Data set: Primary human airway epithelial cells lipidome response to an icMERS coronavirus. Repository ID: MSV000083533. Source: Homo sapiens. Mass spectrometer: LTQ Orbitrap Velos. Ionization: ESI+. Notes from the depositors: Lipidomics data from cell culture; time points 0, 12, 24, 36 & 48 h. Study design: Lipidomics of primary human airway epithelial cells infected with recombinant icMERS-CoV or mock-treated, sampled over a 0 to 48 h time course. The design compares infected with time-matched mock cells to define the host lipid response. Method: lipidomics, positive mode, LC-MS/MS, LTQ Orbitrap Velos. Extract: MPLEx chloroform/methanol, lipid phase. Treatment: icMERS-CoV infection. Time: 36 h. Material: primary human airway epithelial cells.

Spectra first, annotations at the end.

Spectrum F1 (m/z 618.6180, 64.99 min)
DOMINANT: 264.2688 [C18H34N+] | MAJOR: 252.2688 [C17H34N+] | MINOR: 618.6191 [C41H80NO2+ precursor], 282.2795 [C18H36NO+]
Spectrum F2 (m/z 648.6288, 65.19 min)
DOMINANT: 264.2687 [C18H34N+] | MAJOR: 252.2686 [C17H34N+] | MINOR: 630.6179 [C42H80NO2+ loss of H2O], 282.2793 [C18H36NO+]
Spectrum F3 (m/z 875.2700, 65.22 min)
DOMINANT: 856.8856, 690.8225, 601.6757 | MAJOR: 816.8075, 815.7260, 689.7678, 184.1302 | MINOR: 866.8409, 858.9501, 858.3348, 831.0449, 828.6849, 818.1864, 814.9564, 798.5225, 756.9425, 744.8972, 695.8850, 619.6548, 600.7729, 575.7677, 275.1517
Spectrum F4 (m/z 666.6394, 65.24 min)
DOMINANT: 648.6274 [C42H82NO3+ loss of H2O], 300.2898 [C18H38NO2+] | MAJOR: 318.3011 [C18H40NO3+], 282.2787 [C18H36NO+], 264.2693 [C18H34N+] | MINOR: 666.6433 [C42H84NO4+ precursor], 659.5754, 630.6124, 551.5699, 534.6048, 498.2785, 497.2722, 311.2957 [C20H39O2+], 265.2531 [C18H33O+], 252.8297, 252.2662, 188.9699, 123.1177 [C9H15+] | TRACE: 402.4948, 280.6924, 172.9880, 132.9972
Spectrum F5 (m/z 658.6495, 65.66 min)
DOMINANT: 292.3001 [C20H38N+] | MAJOR: 264.2688 [C18H34N+] | MINOR: 310.3107 [C20H40NO+], 282.2795 [C18H36NO+], 280.3000 [C19H38N+] | TRACE: 252.2687 [C17H34N+]
Spectrum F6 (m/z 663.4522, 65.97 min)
DOMINANT: 551.3288 [C34H48O4P+ loss of C8H16], 495.2656 [C30H40O4P+ loss of C12H24], 264.2686 | MAJOR: 265.2721 | MINOR: 607.3913 [C38H56O4P+ loss of C4H8], 439.2034 [C26H32O4P+], 282.2793, 253.2720, 252.2685
Spectrum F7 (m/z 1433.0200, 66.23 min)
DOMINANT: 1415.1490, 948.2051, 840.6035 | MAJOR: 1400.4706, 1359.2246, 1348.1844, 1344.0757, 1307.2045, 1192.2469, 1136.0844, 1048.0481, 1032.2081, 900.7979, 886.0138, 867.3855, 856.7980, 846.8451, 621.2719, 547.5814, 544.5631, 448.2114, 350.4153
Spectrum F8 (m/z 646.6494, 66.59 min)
DOMINANT: 264.2690 [C18H34N+] | MAJOR: 292.3003 [C20H38N+] | MINOR: 282.2796 [C18H36NO+], 278.2845 [C19H36N+], 252.2689 [C17H34N+] | TRACE: 310.3109 [C20H40NO+]
Spectrum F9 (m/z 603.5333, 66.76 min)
DOMINANT: 135.1168 [C10H15+], 121.1012 [C9H13+], 109.1012 [C8H13+], 97.1013 [C7H13+], 95.0856 [C7H11+] | MAJOR: 149.1324 [C11H17+], 123.1169 [C9H15+], 111.1169 [C8H15+], 107.0856 [C8H11+], 93.0700 [C7H9+] | MINOR: 603.5342 [C39H71O4+ precursor], 265.2525 [C18H33O+], 247.2418 [C18H31+], 165.1637 [C12H21+], 163.1481 [C12H19+], 153.1272 [C10H17O+], 151.1482 [C11H19+], 137.1324 [C10H17+], 111.0806 [C7H11O+], 97.0649 [C6H9O+] | TRACE: 139.1117 [C9H15O+]
Spectrum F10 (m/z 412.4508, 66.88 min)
DOMINANT: 300.3261 [C19H42NO+ loss of C8H16], 282.3158 [C19H40N+ loss of C8H18O] | MAJOR: 284.3314 [C19H42N+ loss of C8H16O] | MINOR: 412.4509 [C27H58NO+ precursor]
Spectrum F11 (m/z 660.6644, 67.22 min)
DOMINANT: 292.3002 [C20H38N+], 264.2689 [C18H34N+] | MAJOR: 282.2795 [C18H36NO+] | MINOR: 310.3107 [C20H40NO+], 280.3000 [C19H38N+], 252.2687 [C17H34N+] | TRACE: 660.6641 [C44H86NO2+ precursor]
Spectrum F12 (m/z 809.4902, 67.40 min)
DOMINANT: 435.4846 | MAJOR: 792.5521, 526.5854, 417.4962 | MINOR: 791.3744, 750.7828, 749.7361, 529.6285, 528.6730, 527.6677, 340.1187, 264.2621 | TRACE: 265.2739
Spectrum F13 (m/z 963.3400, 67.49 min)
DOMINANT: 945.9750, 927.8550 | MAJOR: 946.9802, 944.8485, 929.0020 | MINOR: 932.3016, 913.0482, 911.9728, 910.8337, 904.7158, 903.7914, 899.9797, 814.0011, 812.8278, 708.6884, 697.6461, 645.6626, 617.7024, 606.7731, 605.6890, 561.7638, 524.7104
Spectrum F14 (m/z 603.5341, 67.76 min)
DOMINANT: 603.5352 [C39H71O4+ precursor], 95.0856 [C7H11+] | MAJOR: 265.2527 [C18H33O+], 135.1168 [C10H15+], 121.1012 [C9H13+], 109.1012 [C8H13+], 97.1013 [C7H13+] | MINOR: 247.2418 [C18H31+], 165.1637 [C12H21+], 163.1481 [C12H19+], 151.1481 [C11H19+], 149.1325 [C11H17+], 137.1325 [C10H17+], 123.1169 [C9H15+], 111.1169 [C8H15+], 107.0856 [C8H11+], 93.0700 [C7H9+] | TRACE: 177.1638 [C13H21+], 153.1274 [C10H17O+], 139.1118 [C9H15O+], 125.1326 [C9H17+], 111.0806 [C7H11O+]
Spectrum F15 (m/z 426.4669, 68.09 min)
DOMINANT: 426.4674 [C28H60NO+ precursor], 356.3889 [C23H50NO+ loss of C5H10], 338.3782 [C23H48N+ loss of C5H12O] | MINOR: 340.3940 [C23H50N+ loss of C5H10O], 339.3859
Spectrum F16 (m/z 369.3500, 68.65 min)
DOMINANT: 369.3519 [C27H45+ precursor] | MINOR: 287.2736 [C21H35+ loss of C6H10], 259.2421 [C19H31+ loss of C8H14], 257.2266 [C19H29+ loss of C8H16], 243.2109 [C18H27+ loss of C9H18], 233.2263 [C17H29+ loss of C10H16], 215.1793 [C16H23+ loss of C11H22], 203.1793 [C15H23+ loss of C12H22], 189.1637 [C14H21+ loss of C13H24], 175.1481 [C13H19+ loss of C14H26], 161.1325 [C12H17+], 149.1324 [C11H17+], 147.1169 [C11H15+], 135.1169 [C10H15+], 123.1169 [C9H15+], 121.1013 [C9H13+], 109.1012 [C8H13+], 95.0856 [C7H11+] | TRACE: 273.2578 [C20H33+ loss of C7H12], 229.1951 [C17H25+ loss of C10H20], 163.1481 [C12H19+], 133.1012 [C10H13+]
Spectrum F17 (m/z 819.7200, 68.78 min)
DOMINANT: 548.4756 | MAJOR: 576.5062, 547.4727 [C35H63O4+], 520.4446, 184.0734 [C9H12O4+•] | MINOR: 602.5215, 575.5018, 574.4904, 522.4600, 521.4568 [C33H61O4+], 519.4412 [C33H59O4+], 238.2248, 237.2214 [C16H29O+], 219.2111 [C16H27+], 149.1325 [C11H17+], 135.1169 [C10H15+], 123.1169 [C9H15+], 121.1012 [C9H13+], 109.1013 [C8H13+], 97.1013 [C7H13+], 95.0856 [C7H11+] | TRACE: 111.1169 [C8H15+]
Spectrum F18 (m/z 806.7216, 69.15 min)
DOMINANT: 561.4876 [C36H65O4+], 535.4714 [C34H63O4+], 521.4564 [C33H61O4+], 507.4408 [C32H59O4+] | MAJOR: 589.5184 [C38H69O4+], 575.5040 [C37H67O4+], 109.1012 [C8H13+], 95.0856 [C7H11+] | MINOR: 603.5345 [C39H71O4+], 549.4877 [C35H65O4+], 547.4725 [C35H63O4+], 522.5235 [C34H68NO2+], 265.2527 [C18H33O+], 251.2362 [C17H31O+], 237.2209 [C16H29O+], 211.2055 [C14H27O+], 137.1329 [C10H17+], 135.1169 [C10H15+], 123.1169 [C9H15+], 121.1012 [C9H13+], 111.1168 [C8H15+], 97.1012 [C7H13+]
Spectrum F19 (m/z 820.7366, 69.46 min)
DOMINANT: 576.5063, 550.4914, 522.4598, 521.4569 [C33H61O4+] | MAJOR: 604.5380, 575.5034 [C37H67O4+], 549.4868 [C35H65O4+], 95.0856 [C7H11+] | MINOR: 603.5381 [C39H71O4+], 548.4745, 266.2568, 265.2524 [C18H33O+], 237.2213 [C16H29O+], 211.2056 [C14H27O+], 149.1324 [C11H17+], 137.1326 [C10H17+], 135.1168 [C10H15+], 123.1169 [C9H15+], 121.1013 [C9H13+], 111.1169 [C8H15+], 109.1013 [C8H13+], 97.1012 [C7H13+]
Spectrum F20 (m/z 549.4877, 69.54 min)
DOMINANT: 549.4877 [C35H65O4+ precursor], 109.1013 [C8H13+], 95.0857 [C7H11+] | MAJOR: 135.1169 [C10H15+], 123.1169 [C9H15+], 121.1012 [C9H13+], 97.1013 [C7H13+] | MINOR: 265.2528 [C18H33O+], 264.2689, 247.2421 [C18H31+], 237.2216 [C16H29O+], 211.2058 [C14H27O+], 151.1483 [C11H19+], 149.1325 [C11H17+], 111.1170 [C8H15+], 107.0857 [C8H11+], 93.0700 [C7H9+] | TRACE: 239.2374 [C16H31O+], 219.2113 [C16H27+], 165.1637 [C12H21+], 163.1484 [C12H19+], 125.1326 [C9H17+]
Spectrum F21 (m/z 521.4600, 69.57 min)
DOMINANT: 521.4572 [C33H61O4+ precursor], 109.1014 [C8H13+], 95.0858 [C7H11+] | MAJOR: 135.1170 [C10H15+], 123.1170 [C9H15+], 121.1014 [C9H13+], 111.1171 [C8H15+], 97.1014 [C7H13+] | MINOR: 265.2545, 264.2690, 237.2216 [C16H29O+], 219.2109 [C16H27+], 211.2060 [C14H27O+], 183.1746 [C12H23O+], 165.1639 [C12H21+], 163.1484 [C12H19+], 151.1481 [C11H19+], 149.1327 [C11H17+], 137.1326 [C10H17+], 111.0808 [C7H11O+], 107.0857 [C8H11+], 93.0701 [C7H9+]
Spectrum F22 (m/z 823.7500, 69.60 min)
DOMINANT: 578.5130 [C36H68NO4+], 577.5100 [C36H67NO4+•], 552.4972 [C34H66NO4+], 551.4948, 550.4906, 524.4664 [C32H62NO4+], 523.4633, 522.4612 | MAJOR: 606.5431 [C38H72NO4+], 576.5073, 549.4839 [C30H65N2O6+], 135.1168 [C10H15+], 121.1014 [C9H13+], 109.1013 [C8H13+], 97.1014 [C7H13+], 96.0889, 95.0857 [C7H11+] | MINOR: 605.5406 [C38H71NO4+•], 521.4575 [C33H61O4+], 266.2561, 123.1171 [C9H15+], 110.1047
Spectrum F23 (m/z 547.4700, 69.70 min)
DOMINANT: 547.4730 [C35H63O4+ precursor] | MINOR: 237.2215 [C16H29O+], 219.2110 [C16H27+], 149.1326 [C11H17+], 137.1325 [C10H17+], 135.1170 [C10H15+], 123.1170 [C9H15+], 121.1013 [C9H13+], 109.1013 [C8H13+], 97.1013 [C7H13+], 95.0857 [C7H11+] | TRACE: 311.2581 [C19H35O3+], 265.2529 [C18H33O+], 211.2060 [C14H27O+], 209.1902 [C14H25O+], 191.1797 [C14H23+], 163.1484 [C12H19+], 139.1118 [C9H15O+], 111.1170 [C8H15+], 111.0806 [C7H11O+], 107.0857 [C8H11+], 93.0700 [C7H9+]
Spectrum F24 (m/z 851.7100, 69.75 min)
DOMINANT: 851.7095 [C53H96NaO6+ precursor] | MINOR: 597.4858, 575.5034, 569.4540, 547.4724 | TRACE: 625.5189, 623.5006 [C39H68NaO4+], 603.5364, 601.5188, 595.4690 [C37H64NaO4+], 573.4870, 571.4704, 549.4874, 265.2523 [C18H33O+], 237.2210 [C16H29O+], 149.1333 [C11H17+], 135.1165 [C10H15+], 123.1172 [C9H15+], 121.1011 [C9H13+], 109.1012 [C8H13+], 97.1012 [C7H13+], 95.0857 [C7H11+]
Spectrum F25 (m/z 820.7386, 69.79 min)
DOMINANT: 575.5026 [C37H67O4+], 549.4872 [C35H65O4+], 521.4565 [C33H61O4+] | MAJOR: 547.4720 [C35H63O4+], 523.4720 [C33H63O4+], 95.0856 [C7H11+] | MINOR: 603.5352 [C39H71O4+], 577.5186 [C37H69O4+], 339.2895 [C21H39O3+], 313.2737 [C19H37O3+], 285.2421 [C17H33O3+], 265.2527 [C18H33O+], 237.2214 [C16H29O+], 219.2106 [C16H27+], 211.2056 [C14H27O+], 137.1323 [C10H17+], 135.1168 [C10H15+], 123.1168 [C9H15+], 121.1011 [C9H13+], 111.1169 [C8H15+], 109.1013 [C8H13+], 97.1013 [C7H13+]

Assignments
F1 (618.6180): Level 3: Cer 18:1;O2/23:0 | C41H81NO3 | [M+H-H2O]+. Double-bond positions are not determined.
F2 (648.6288): Fragments are those of a ceramide. Mass fits Cer 18:1;O2/24:1, C42H81NO3, as [M+H]+. Possibly an in-source product of F4.
F3 (875.2700): Not annotated.
F4 (666.6394): Likely formula C42H83NO4 ([M+H]+, ion C42H84NO4+). Likely class: Sphingolipids.
F5 (658.6495): Composition C44H84NO2+; not identified further. Likely class: Sphingolipids.
F6 (663.4522): Likely formula C42H63O4P ([M+H]+, ion C42H64O4P+).
Structure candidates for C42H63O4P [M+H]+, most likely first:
Tris(2,4-di-tert-butylphenyl)phosphate, CC(C)(C)c1ccc(OP(=O)(Oc2ccc(C(C)(C)C)cc2C(C)(C)C)Oc2ccc(C(C)(C)C)cc2C(C)(C)C)c(C(C)(C)C)c1 (0.20)
tris(3,5-ditert-butylphenyl) phosphate, CC(C)(C)c1cc(OP(=O)(Oc2cc(C(C)(C)C)cc(C(C)(C)C)c2)Oc2cc(C(C)(C)C)cc(C(C)(C)C)c2)cc(C(C)(C)C)c1 (0.04)
none of these (0.76)
F7 (1433.0200): Unassigned.
F8 (646.6494): Head-group and chain ions give ceramide: Cer 18:1;O2/25:0, C43H85NO3, [M+H-H2O]+.
F9 (603.5333): Likely formula C39H72O5 ([M+H-H2O]+, ion C39H71O4+). Likely class: Glycerolipids.
F10 (412.4508): Likely formula C27H58NO ([M]+, ion C27H58NO+). Likely class: Organonitrogen compounds.
F11 (660.6644): ceramide; Cer 44:1;O2; C44H87NO3; [M+H-H2O]+. Only the total of carbons and double bonds is known.
F12 (809.4902): Unassigned.
F13 (963.3400): No annotation.
F14 (603.5341): Composition C39H71O4+; not identified further. Likely class: Glycerolipids.
F15 (426.4669): Composition C28H60NO+; not identified further. Likely class: Organonitrogen compounds.
F16 (369.3500): Composition C27H45+; not identified further. Likely class: Steroids and steroid derivatives.
F17 (819.7200): Formula only (level 4): C50H91NO6, [M+NH4]+.
F18 (806.7216): Level 3: TG 47:2 | C50H92O6 | [M+NH4]+.
F19 (820.7366): triacylglycerol; TG 48:2; C51H94O6; [M+NH4]+. Sum composition; the individual chains are not resolved.
F20 (549.4877): Composition C35H65O4+; not identified further. Likely class: Glycerolipids.
F21 (521.4600): Likely formula C33H62O5 ([M+H-H2O]+, ion C33H61O4+). Likely class: Glycerolipids.
F22 (823.7500): Formula C50H95NO6 ([M+NH4]+), rings plus double bonds: 4. No structure assigned.
F23 (547.4700): Composition C35H63O4+; not identified further. Likely class: Glycerolipids.
F24 (851.7100): Likely formula C53H96O6 ([M+Na]+, ion C53H96NaO6+). Likely class: Glycerolipids.
F25 (820.7386): Lipid: TG 48:2 (C51H94O6, [M+NH4]+). Sum composition; the individual chains are not resolved.
